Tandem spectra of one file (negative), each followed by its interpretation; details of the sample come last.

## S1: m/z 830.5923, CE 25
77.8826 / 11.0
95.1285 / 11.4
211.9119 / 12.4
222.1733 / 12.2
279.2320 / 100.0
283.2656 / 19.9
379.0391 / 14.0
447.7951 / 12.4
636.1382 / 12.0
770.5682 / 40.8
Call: Head-group and chain ions give phosphatidylcholine: PC 18:0_18:2, C44H84NO8P, [M+HCOO]-. Retention time: 20.0 min.
Annotated peaks: m/z 279.2320 C18H31O2-; m/z 770.5682 C43H81NO8P- (loss of C2H4O2)

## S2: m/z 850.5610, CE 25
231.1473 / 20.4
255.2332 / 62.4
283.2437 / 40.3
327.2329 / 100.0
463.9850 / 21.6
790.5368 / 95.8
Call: [M+HCOO]- of PC 16:0_22:6, C46H80NO8P (rule-based lipid annotation). Retention time: 20.3 min.
Annotated peaks: m/z 255.2332 C16H31O2-; m/z 283.2437 C21H31-; m/z 327.2329 C22H31O2-; m/z 790.5368 C45H77NO8P- (loss of C2H4O2)

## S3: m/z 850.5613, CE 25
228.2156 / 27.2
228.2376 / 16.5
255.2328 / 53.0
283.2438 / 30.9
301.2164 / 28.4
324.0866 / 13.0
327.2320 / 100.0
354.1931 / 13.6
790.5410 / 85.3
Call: Fragments are those of a phosphatidylcholine. Mass fits PC 16:0_22:6, C46H80NO8P, as [M+HCOO]-. Retention time: 20.1 min.
Annotated peaks: m/z 255.2328 C16H31O2-; m/z 283.2438 C21H31-; m/z 301.2164 C20H29O2-; m/z 324.0866 C18H14NO5-; m/z 327.2320 C22H31O2-

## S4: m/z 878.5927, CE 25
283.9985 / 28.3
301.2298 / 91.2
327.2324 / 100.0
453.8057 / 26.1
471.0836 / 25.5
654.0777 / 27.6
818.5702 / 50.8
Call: Ion C49H85NO10P-, likely [M+HCOO]- of C48H84NO8P; structure open. Class: Glycerophospholipids. Estimated probability 0.91. Retention time: 20.1 min.
Annotated peaks: m/z 327.2324 C22H31O2-; m/z 818.5702 C47H81NO8P- (loss of C2H4O2)

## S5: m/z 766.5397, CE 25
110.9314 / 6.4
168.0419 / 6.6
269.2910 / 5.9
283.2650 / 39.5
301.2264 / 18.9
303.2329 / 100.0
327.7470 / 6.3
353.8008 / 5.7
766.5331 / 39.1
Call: Ion C43H77NO8P-, likely [M-H]- of C43H78NO8P; structure open. Class: Glycerophospholipids. Estimated probability 0.98. Retention time: 20.1 min.
Annotated peaks: m/z 303.2329 C20H31O2-; m/z 766.5331 precursor

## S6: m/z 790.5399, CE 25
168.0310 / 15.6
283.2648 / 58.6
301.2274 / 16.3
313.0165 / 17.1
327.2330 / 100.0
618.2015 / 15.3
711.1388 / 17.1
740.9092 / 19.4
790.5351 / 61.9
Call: Ion C45H77NO8P-, likely [M-H]- of C45H78NO8P; structure open. Class: Glycerophospholipids. Estimated probability 0.95. Retention time: 20.1 min.
Annotated peaks: m/z 168.0310 C7H6NO4-; m/z 283.2648 C18H35O2-; m/z 327.2330 C22H31O2-; m/z 790.5351 precursor

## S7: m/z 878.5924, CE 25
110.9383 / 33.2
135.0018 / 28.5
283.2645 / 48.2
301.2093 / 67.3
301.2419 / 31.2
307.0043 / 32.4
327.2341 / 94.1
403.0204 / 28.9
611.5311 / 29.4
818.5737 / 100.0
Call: Head-group and chain ions give phosphatidylcholine: PC 18:0_22:6, C48H84NO8P, [M+HCOO]-. Retention time: 20.2 min.
Annotated peaks: m/z 283.2645 C18H35O2-

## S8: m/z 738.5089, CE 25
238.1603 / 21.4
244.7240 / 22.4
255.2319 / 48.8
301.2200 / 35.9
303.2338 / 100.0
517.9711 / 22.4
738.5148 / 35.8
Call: Ion C41H73NO8P-, likely [M-H]- of C41H74NO8P; structure open. Class: Glycerophospholipids. Estimated probability 0.96. Retention time: 20.2 min.
Annotated peaks: m/z 238.1603 C17H20N-; m/z 255.2319 C16H31O2-; m/z 738.5148 precursor

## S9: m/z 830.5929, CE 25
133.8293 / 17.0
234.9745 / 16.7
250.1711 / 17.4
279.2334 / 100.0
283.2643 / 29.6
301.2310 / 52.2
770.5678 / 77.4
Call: Fragments are those of a phosphatidylcholine. Mass fits PC 18:0_18:2, C44H84NO8P, as [M+HCOO]-. Retention time: 20.1 min.
Annotated peaks: m/z 279.2334 C18H31O2-; m/z 283.2643 C18H35O2-; m/z 770.5678 C43H81NO8P- (loss of C2H4O2)

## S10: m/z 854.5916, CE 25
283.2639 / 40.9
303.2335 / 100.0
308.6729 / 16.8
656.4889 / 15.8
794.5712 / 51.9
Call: Head-group and chain ions give phosphatidylcholine: PC 18:0_20:4, C46H84NO8P, [M+HCOO]-. Retention time: 20.1 min.
Annotated peaks: m/z 283.2639 C18H35O2-; m/z 303.2335 C20H31O2-; m/z 656.4889 C40H66NO6-; m/z 794.5712 C45H81NO8P- (loss of C2H4O2)

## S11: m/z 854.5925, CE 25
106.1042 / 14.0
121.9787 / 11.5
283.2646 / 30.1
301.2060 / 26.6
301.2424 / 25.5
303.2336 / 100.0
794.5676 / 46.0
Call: Level 3: PC 18:0_20:4 | C46H84NO8P | [M+HCOO]-. Retention time: 20.0 min.
Annotated peaks: m/z 283.2646 C18H35O2-; m/z 303.2336 C20H31O2-; m/z 794.5676 C45H81NO8P- (loss of C2H4O2)

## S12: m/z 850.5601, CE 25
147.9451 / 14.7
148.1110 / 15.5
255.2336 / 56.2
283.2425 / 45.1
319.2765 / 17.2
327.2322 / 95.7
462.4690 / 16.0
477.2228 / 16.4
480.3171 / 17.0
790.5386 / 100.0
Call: Fragments are those of a phosphatidylcholine. Mass fits PC 16:0_22:6, C46H80NO8P, as [M+HCOO]-. Chain lengths come from the fragments; sn-positions and double-bond positions are open. Retention time: 20.2 min.
Annotated peaks: m/z 255.2336 C16H31O2-; m/z 283.2425 C21H31-; m/z 327.2322 C22H31O2-; m/z 790.5386 C45H77NO8P- (loss of C2H4O2)

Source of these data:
Source: Mus musculus
Acquired on: Thermo Q Exactive Plus Orbitrap
Method: negative mode, reversed phase C18
Time: 3 h NAC
Material: liver
Treatment: 24 h fasting then N-acetylcysteine
Genotype: wild type
Sample: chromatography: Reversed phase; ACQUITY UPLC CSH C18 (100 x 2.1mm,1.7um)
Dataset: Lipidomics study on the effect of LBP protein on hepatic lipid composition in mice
